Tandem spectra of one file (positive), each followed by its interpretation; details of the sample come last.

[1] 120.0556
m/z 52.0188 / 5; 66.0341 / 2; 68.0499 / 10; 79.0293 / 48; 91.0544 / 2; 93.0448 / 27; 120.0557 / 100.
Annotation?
Ion formula C6H6N3+; adduct and structure open. Eluted at 23 s.
Annotated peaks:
- m/z 120.0557 C6H6N3+ (precursor)
- m/z 93.0448 C5H5N2+
- m/z 79.0293 C4H3N2+
- m/z 66.0341 C4H4N+
- m/z 52.0188 C3H2N+

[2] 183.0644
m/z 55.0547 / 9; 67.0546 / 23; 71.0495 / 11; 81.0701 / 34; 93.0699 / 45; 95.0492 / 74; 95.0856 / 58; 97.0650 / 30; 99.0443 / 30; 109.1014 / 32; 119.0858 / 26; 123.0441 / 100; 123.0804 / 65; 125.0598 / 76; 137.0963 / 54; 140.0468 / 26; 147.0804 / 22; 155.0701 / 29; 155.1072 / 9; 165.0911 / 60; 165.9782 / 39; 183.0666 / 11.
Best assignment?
Likely formula C9H10O4 ([M+H]+, ion C9H11O4+). Eluted at 28 s.
Annotated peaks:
- m/z 183.0666 C9H11O4+ (precursor)
- m/z 155.0701 C8H11O3+
- m/z 140.0468 C7H8O3+•
- m/z 125.0598 C7H9O2+
- m/z 123.0441 C7H7O2+
- m/z 99.0443 C5H7O2+
- m/z 97.0650 C6H9O+
- m/z 95.0856 C7H11+
- m/z 95.0492 C6H7O+
- m/z 93.0699 C7H9+
- m/z 81.0701 C6H9+
- m/z 71.0495 C4H7O+
- m/z 67.0546 C5H7+
- m/z 55.0547 C4H7+

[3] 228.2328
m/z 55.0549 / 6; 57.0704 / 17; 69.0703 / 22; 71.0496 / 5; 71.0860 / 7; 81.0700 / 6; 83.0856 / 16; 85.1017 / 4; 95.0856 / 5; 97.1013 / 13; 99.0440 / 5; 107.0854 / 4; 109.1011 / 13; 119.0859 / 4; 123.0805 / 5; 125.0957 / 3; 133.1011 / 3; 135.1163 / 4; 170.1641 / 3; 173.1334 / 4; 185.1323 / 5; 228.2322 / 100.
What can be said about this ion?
Ion formula C14H30NO+; adduct and structure open. Eluted at 7 s.
Annotated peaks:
- m/z 228.2322 C14H30NO+ (precursor)
- m/z 109.1011 C8H13+
- m/z 107.0854 C8H11+
- m/z 97.1013 C7H13+
- m/z 95.0856 C7H11+
- m/z 85.1017 C6H13+
- m/z 83.0856 C6H11+
- m/z 81.0700 C6H9+
- m/z 71.0860 C5H11+
- m/z 71.0496 C4H7O+
- m/z 69.0703 C5H9+
- m/z 57.0704 C4H9+
- m/z 55.0549 C4H7+

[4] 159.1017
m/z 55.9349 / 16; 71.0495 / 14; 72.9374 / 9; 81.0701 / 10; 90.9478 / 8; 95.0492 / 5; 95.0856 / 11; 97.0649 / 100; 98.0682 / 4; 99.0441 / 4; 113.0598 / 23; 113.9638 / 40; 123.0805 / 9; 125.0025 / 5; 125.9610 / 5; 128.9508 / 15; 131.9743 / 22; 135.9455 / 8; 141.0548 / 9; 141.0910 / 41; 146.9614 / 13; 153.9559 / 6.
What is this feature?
Likely formula C8H14O3 ([M+H]+, ion C8H15O3+). Eluted at 41 s.
Annotated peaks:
- m/z 141.0910 C8H13O2+
- m/z 113.0598 C6H9O2+
- m/z 97.0649 C6H9O+
- m/z 95.0856 C7H11+
- m/z 95.0492 C6H7O+
- m/z 81.0701 C6H9+
- m/z 71.0495 C4H7O+

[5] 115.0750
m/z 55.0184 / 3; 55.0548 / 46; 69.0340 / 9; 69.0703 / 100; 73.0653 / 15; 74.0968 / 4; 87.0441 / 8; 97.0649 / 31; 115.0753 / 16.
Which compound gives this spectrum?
Level 3: related to the [M+H]+ ion of Mevalolactone, CC1(O)CCOC(=O)C1, with -O (-15.9949 Da). So [M+H]+ of C6H10O2. Reads as one oxygen fewer (a deoxy form). Eluted at 17 s.
Annotated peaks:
- m/z 115.0753 C6H11O2+ (precursor)
- m/z 97.0649 C6H9O+
- m/z 87.0441 C4H7O2+
- m/z 73.0653 C4H9O+
- m/z 69.0703 C5H9+
- m/z 69.0340 C4H5O+
- m/z 55.0548 C4H7+

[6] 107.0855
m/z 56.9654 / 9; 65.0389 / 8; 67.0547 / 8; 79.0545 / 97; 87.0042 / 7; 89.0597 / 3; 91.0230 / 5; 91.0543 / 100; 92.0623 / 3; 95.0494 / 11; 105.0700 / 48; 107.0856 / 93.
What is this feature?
Ion formula C8H11+; adduct and structure open. Eluted at 50 s.
Annotated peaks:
- m/z 107.0856 C8H11+ (precursor)
- m/z 91.0543 C7H7+
- m/z 79.0545 C6H7+
- m/z 67.0547 C5H7+
- m/z 65.0389 C5H5+
Structure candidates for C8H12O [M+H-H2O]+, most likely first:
- 7% 2,5-dimethylcyclohexa-2,4-dien-1-ol, CC1=CC=C(C)C(O)C1
- 6% 1,5-dimethylcyclohexa-2,4-dien-1-ol, CC1=CC=CC(C)(O)C1
- 5% 1,4-dimethylcyclohexa-2,4-dien-1-ol, CC1=CCC(C)(O)C=C1
- 82% something else

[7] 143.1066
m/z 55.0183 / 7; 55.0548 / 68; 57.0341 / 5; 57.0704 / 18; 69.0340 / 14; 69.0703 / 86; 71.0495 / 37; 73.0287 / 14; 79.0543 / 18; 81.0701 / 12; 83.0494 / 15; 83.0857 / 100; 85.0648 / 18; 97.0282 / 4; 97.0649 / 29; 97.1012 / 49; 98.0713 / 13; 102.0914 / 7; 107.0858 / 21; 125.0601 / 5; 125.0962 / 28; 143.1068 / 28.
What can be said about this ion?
Likely formula C8H14O2 ([M+H]+, ion C8H15O2+). Eluted at 25 s.
Annotated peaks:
- m/z 143.1068 C8H15O2+ (precursor)
- m/z 107.0858 C8H11+
- m/z 97.1012 C7H13+
- m/z 97.0649 C6H9O+
- m/z 85.0648 C5H9O+
- m/z 83.0857 C6H11+
- m/z 83.0494 C5H7O+
- m/z 81.0701 C6H9+
- m/z 79.0543 C6H7+
- m/z 73.0287 C3H5O2+
- m/z 71.0495 C4H7O+
- m/z 69.0703 C5H9+
- m/z 69.0340 C4H5O+
- m/z 57.0704 C4H9+
- m/z 57.0341 C3H5O+
- m/z 55.0548 C4H7+
- m/z 55.0183 C3H3O+
Structure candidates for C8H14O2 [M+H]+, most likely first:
- 10% CCCC1CCCC(=O)O1
- 90% something else

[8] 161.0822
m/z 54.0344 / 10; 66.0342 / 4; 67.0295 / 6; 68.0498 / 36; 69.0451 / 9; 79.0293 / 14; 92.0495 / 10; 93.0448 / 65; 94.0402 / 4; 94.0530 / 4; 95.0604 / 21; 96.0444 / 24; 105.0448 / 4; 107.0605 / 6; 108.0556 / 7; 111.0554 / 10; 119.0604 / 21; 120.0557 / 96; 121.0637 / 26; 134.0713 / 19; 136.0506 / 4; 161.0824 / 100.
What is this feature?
Ion formula C8H9N4+; adduct and structure open. Eluted at 14 s.
Annotated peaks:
- m/z 161.0824 C8H9N4+ (precursor)
- m/z 134.0713 C7H8N3+
- m/z 121.0637 C6H7N3+•
- m/z 120.0557 C6H6N3+
- m/z 119.0604 C7H7N2+
- m/z 108.0556 C5H6N3+
- m/z 107.0605 C6H7N2+
- m/z 105.0448 C6H5N2+
- m/z 95.0604 C5H7N2+
- m/z 93.0448 C5H5N2+
- m/z 92.0495 C6H6N+
- m/z 79.0293 C4H3N2+
- m/z 69.0451 C3H5N2+
- m/z 68.0498 C4H6N+
- m/z 67.0295 C3H3N2+
- m/z 66.0342 C4H4N+
- m/z 54.0344 C3H4N+

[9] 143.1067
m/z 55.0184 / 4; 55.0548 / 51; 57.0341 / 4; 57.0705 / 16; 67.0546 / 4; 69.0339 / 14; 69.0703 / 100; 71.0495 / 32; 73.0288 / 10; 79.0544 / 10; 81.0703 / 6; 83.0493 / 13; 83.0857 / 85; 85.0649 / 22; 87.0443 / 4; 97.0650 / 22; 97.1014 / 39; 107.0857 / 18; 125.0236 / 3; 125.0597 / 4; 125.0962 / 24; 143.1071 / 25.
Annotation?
Likely formula C8H14O2 ([M+H]+, ion C8H15O2+). Eluted at 3 s.
Annotated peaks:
- m/z 143.1071 C8H15O2+ (precursor)
- m/z 107.0857 C8H11+
- m/z 97.1014 C7H13+
- m/z 97.0650 C6H9O+
- m/z 87.0443 C4H7O2+
- m/z 85.0649 C5H9O+
- m/z 83.0857 C6H11+
- m/z 83.0493 C5H7O+
- m/z 81.0703 C6H9+
- m/z 79.0544 C6H7+
- m/z 73.0288 C3H5O2+
- m/z 71.0495 C4H7O+
- m/z 69.0703 C5H9+
- m/z 69.0339 C4H5O+
- m/z 67.0546 C5H7+
- m/z 57.0705 C4H9+
- m/z 55.0548 C4H7+
- m/z 55.0184 C3H3O+
Structure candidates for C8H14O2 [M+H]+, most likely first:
- 10% CCCC1CCCC(=O)O1
- 90% something else

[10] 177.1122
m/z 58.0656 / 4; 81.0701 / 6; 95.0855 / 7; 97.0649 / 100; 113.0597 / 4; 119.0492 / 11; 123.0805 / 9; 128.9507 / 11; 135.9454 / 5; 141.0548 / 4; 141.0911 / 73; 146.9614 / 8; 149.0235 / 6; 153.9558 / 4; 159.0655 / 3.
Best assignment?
Likely formula C8H16O4 ([M+H]+, ion C8H17O4+). Eluted at 44 s.
Annotated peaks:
- m/z 141.0911 C8H13O2+
- m/z 97.0649 C6H9O+
- m/z 95.0855 C7H11+
- m/z 81.0701 C6H9+
Structure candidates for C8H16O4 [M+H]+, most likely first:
- 18% CC(O)C1(O)CCC(O)OC1C (in silico)
- 4% 2,3-Dihydropyrenophorolic acid, CC(O)CCC(O)CCC(=O)O
- 78% something else

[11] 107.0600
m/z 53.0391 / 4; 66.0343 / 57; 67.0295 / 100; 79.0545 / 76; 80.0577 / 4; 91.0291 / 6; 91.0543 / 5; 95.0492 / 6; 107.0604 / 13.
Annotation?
Ion formula C6H7N2+; adduct and structure open. Eluted at 20 s.
Annotated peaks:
- m/z 107.0604 C6H7N2+ (precursor)
- m/z 91.0291 C5H3N2+
- m/z 67.0295 C3H3N2+
- m/z 66.0343 C4H4N+

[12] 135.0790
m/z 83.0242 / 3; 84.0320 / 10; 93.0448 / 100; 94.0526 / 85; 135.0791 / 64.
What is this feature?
No confident match or formula. Eluted at 23 s.

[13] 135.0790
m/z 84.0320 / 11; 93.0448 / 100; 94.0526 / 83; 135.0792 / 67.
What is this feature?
No confident match or formula. Eluted at 13 s.

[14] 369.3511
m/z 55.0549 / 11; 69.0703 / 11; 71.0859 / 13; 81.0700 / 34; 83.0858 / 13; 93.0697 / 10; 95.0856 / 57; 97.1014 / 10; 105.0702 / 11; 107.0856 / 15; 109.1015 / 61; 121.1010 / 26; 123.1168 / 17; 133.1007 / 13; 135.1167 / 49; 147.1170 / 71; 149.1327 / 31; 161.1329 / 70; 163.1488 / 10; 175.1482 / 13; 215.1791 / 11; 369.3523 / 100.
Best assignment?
Ion formula C27H45+; adduct and structure open. Likely class: Steroids and steroid derivatives. Eluted at 25 s.
Annotated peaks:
- m/z 369.3523 C27H45+ (precursor)
- m/z 215.1791 C16H23+
- m/z 175.1482 C13H19+
- m/z 163.1488 C12H19+
- m/z 161.1329 C12H17+
- m/z 149.1327 C11H17+
- m/z 147.1170 C11H15+
- m/z 135.1167 C10H15+
- m/z 123.1168 C9H15+
- m/z 109.1015 C8H13+
- m/z 107.0856 C8H11+
- m/z 105.0702 C8H9+
- m/z 97.1014 C7H13+
- m/z 95.0856 C7H11+
- m/z 93.0697 C7H9+
- m/z 83.0858 C6H11+
- m/z 81.0700 C6H9+
- m/z 71.0859 C5H11+
- m/z 69.0703 C5H9+
- m/z 55.0549 C4H7+

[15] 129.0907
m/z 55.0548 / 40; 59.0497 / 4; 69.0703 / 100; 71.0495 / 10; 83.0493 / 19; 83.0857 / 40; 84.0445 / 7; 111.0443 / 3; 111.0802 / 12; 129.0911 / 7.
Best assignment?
Likely formula C7H12O2 ([M+H]+, ion C7H13O2+). Eluted at 11 s.
Annotated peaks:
- m/z 129.0911 C7H13O2+ (precursor)
- m/z 111.0802 C7H11O+
- m/z 83.0857 C6H11+
- m/z 83.0493 C5H7O+
- m/z 71.0495 C4H7O+
- m/z 69.0703 C5H9+
- m/z 55.0548 C4H7+

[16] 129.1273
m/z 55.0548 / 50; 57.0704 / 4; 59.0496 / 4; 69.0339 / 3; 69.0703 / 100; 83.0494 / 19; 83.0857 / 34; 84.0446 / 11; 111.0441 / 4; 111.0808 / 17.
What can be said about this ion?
Likely formula C8H16O ([M+H]+, ion C8H17O+). Eluted at 9 s.
Annotated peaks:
- m/z 83.0857 C6H11+
- m/z 69.0703 C5H9+
- m/z 59.0496 C3H7O+
- m/z 55.0548 C4H7+
Structure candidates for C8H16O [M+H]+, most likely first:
- 10% 1-Octen-3-ol, C=CC(O)CCCCC
- 3% 3,4-dimethylhexanal, CCC(C)C(C)CC=O
- 87% something else

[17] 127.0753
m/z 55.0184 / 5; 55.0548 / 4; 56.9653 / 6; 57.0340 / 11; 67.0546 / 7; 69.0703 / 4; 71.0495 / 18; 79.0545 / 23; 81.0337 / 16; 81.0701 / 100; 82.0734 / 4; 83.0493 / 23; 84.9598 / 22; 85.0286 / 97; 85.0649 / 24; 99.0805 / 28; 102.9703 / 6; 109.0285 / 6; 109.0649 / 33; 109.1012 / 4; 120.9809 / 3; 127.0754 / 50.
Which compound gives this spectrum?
Ion formula C7H11O2+; adduct and structure open. Eluted at 40 s.
Annotated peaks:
- m/z 127.0754 C7H11O2+ (precursor)
- m/z 109.0649 C7H9O+
- m/z 99.0805 C6H11O+
- m/z 85.0649 C5H9O+
- m/z 85.0286 C4H5O2+
- m/z 83.0493 C5H7O+
- m/z 81.0701 C6H9+
- m/z 81.0337 C5H5O+
- m/z 79.0545 C6H7+
- m/z 71.0495 C4H7O+
- m/z 67.0546 C5H7+
- m/z 57.0340 C3H5O+
- m/z 55.0184 C3H3O+

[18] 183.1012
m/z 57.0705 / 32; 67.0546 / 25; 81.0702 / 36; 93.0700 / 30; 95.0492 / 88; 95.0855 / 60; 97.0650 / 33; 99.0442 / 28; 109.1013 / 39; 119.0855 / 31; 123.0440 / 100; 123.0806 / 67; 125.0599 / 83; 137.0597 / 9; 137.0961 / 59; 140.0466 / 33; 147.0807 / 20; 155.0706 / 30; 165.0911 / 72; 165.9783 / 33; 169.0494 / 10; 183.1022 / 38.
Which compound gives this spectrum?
Ion formula C10H15O3+; adduct and structure open. Eluted at 26 s.
Annotated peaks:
- m/z 183.1022 C10H15O3+ (precursor)
- m/z 165.0911 C10H13O2+
- m/z 155.0706 C8H11O3+
- m/z 147.0807 C10H11O+
- m/z 140.0466 C7H8O3+•
- m/z 137.0961 C9H13O+
- m/z 137.0597 C8H9O2+
- m/z 125.0599 C7H9O2+
- m/z 123.0440 C7H7O2+
- m/z 119.0855 C9H11+
- m/z 109.1013 C8H13+
- m/z 99.0442 C5H7O2+
- m/z 97.0650 C6H9O+
- m/z 95.0855 C7H11+
- m/z 95.0492 C6H7O+
- m/z 93.0700 C7H9+
- m/z 81.0702 C6H9+
- m/z 67.0546 C5H7+
- m/z 57.0705 C4H9+

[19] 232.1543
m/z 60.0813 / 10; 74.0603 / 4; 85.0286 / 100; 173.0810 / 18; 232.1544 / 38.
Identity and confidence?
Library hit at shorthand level: CAR 4:0 | C11H22NO4 | [M]+. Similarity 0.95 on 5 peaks. Eluted at 35 s.
Annotated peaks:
- m/z 232.1544 C11H22NO4+ (precursor)
- m/z 173.0810 C8H13O4+
- m/z 85.0286 C4H5O2+
- m/z 60.0813 C3H10N+

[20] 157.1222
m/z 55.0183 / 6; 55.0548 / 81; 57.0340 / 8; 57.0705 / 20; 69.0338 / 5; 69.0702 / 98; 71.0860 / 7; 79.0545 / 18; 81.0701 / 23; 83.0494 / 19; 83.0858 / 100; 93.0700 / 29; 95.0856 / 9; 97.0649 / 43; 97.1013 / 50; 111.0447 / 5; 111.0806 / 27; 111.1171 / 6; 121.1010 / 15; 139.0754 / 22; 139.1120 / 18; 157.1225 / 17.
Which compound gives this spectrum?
Likely formula C9H16O2 ([M+H]+, ion C9H17O2+). Eluted at 20 s.
Annotated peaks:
- m/z 157.1225 C9H17O2+ (precursor)
- m/z 139.1120 C9H15O+
- m/z 111.1171 C8H15+
- m/z 111.0806 C7H11O+
- m/z 97.1013 C7H13+
- m/z 97.0649 C6H9O+
- m/z 95.0856 C7H11+
- m/z 93.0700 C7H9+
- m/z 83.0858 C6H11+
- m/z 83.0494 C5H7O+
- m/z 81.0701 C6H9+
- m/z 79.0545 C6H7+
- m/z 71.0860 C5H11+
- m/z 69.0702 C5H9+
- m/z 69.0338 C4H5O+
- m/z 57.0705 C4H9+
- m/z 57.0340 C3H5O+
- m/z 55.0548 C4H7+
- m/z 55.0183 C3H3O+
Structure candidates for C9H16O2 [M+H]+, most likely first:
- 7% Hept-trans-2-en-1-yl acetate, CCCCC=CCOC(C)=O
- 6% hex-2-en-1-yl propanoate, CCCC=CCOC(=O)CC
- 4% Delta-nonalactone, CCCCC1CCCC(=O)O1
- 3% Allyl hexanoate, C=CCOC(=O)CCCCC
- 80% something else

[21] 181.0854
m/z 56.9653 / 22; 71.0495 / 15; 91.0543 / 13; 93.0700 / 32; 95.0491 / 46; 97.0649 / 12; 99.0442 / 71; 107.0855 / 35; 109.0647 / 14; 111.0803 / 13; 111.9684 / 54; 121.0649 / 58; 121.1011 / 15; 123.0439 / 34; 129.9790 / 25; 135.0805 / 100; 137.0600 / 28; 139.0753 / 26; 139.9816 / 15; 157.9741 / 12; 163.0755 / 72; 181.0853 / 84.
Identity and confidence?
Ion formula C10H13O3+; adduct and structure open. Eluted at 42 s.
Annotated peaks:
- m/z 181.0853 C10H13O3+ (precursor)
- m/z 163.0755 C10H11O2+
- m/z 139.0753 C8H11O2+
- m/z 137.0600 C8H9O2+
- m/z 123.0439 C7H7O2+
- m/z 121.0649 C8H9O+
- m/z 111.0803 C7H11O+
- m/z 109.0647 C7H9O+
- m/z 107.0855 C8H11+
- m/z 99.0442 C5H7O2+
- m/z 97.0649 C6H9O+
- m/z 95.0491 C6H7O+
- m/z 93.0700 C7H9+
- m/z 91.0543 C7H7+
- m/z 71.0495 C4H7O+

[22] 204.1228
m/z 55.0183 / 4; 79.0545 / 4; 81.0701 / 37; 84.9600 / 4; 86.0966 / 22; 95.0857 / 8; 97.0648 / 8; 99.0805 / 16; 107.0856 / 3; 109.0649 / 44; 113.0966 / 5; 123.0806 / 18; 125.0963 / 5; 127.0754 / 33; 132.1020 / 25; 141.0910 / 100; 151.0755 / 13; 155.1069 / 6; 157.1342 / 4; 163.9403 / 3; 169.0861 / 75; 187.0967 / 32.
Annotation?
Ion formula C9H18NO4+; adduct and structure open. Eluted at 38 s.
Annotated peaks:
- m/z 187.0967 C9H15O4+
- m/z 169.0861 C9H13O3+
- m/z 151.0755 C9H11O2+
- m/z 141.0910 C8H13O2+
- m/z 127.0754 C7H11O2+
- m/z 113.0966 C7H13O+
- m/z 109.0649 C7H9O+
- m/z 99.0805 C6H11O+
- m/z 97.0648 C6H9O+
- m/z 95.0857 C7H11+
- m/z 81.0701 C6H9+

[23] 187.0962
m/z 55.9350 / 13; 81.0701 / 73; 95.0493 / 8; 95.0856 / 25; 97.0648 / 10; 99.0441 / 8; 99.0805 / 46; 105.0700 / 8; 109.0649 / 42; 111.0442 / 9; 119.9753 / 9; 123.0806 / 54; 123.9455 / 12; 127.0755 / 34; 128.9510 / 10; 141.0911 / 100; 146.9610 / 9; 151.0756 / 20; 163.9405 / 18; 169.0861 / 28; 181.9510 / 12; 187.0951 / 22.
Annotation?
Ion formula C9H15O4+; adduct and structure open. Eluted at 37 s.
Annotated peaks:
- m/z 187.0951 C9H15O4+ (precursor)
- m/z 169.0861 C9H13O3+
- m/z 151.0756 C9H11O2+
- m/z 141.0911 C8H13O2+
- m/z 127.0755 C7H11O2+
- m/z 111.0442 C6H7O2+
- m/z 109.0649 C7H9O+
- m/z 105.0700 C8H9+
- m/z 99.0805 C6H11O+
- m/z 99.0441 C5H7O2+
- m/z 97.0648 C6H9O+
- m/z 95.0856 C7H11+
- m/z 95.0493 C6H7O+
- m/z 81.0701 C6H9+

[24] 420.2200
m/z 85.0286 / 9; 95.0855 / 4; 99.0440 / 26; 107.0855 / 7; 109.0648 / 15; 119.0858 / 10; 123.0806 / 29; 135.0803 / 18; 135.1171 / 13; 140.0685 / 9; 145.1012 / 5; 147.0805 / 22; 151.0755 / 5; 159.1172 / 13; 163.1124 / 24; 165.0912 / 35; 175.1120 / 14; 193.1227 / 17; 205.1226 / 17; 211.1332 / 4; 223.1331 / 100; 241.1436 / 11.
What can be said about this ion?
Likely formula C19H30O9 ([M+NH4]+, ion C19H34NO9+). Eluted at 39 s.
Annotated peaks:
- m/z 241.1436 C13H21O4+
- m/z 223.1331 C13H19O3+
- m/z 205.1226 C13H17O2+
- m/z 193.1227 C12H17O2+
- m/z 175.1120 C12H15O+
- m/z 165.0912 C10H13O2+
- m/z 163.1124 C11H15O+
- m/z 159.1172 C12H15+
- m/z 151.0755 C9H11O2+
- m/z 147.0805 C10H11O+
- m/z 145.1012 C11H13+
- m/z 135.1171 C10H15+
- m/z 119.0858 C9H11+
- m/z 109.0648 C7H9O+
- m/z 107.0855 C8H11+
- m/z 99.0440 C5H7O2+
- m/z 95.0855 C7H11+
- m/z 85.0286 C4H5O2+

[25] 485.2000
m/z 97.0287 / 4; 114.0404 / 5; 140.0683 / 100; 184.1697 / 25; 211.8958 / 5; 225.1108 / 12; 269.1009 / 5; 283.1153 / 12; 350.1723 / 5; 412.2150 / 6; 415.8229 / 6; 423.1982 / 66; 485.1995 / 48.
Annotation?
Not annotated. Eluted at 39 s.

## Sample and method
Source: Homo sapiens
Instrument: Q Exactive
Sample metadata: method: C18 positive ESI, Q Exactive; clinical group: healthy; material: vagina; extract: ethanol-water (9:1)
Project: Amerindians UrbanizationGradient
Tags: feces, urine, skin, urban
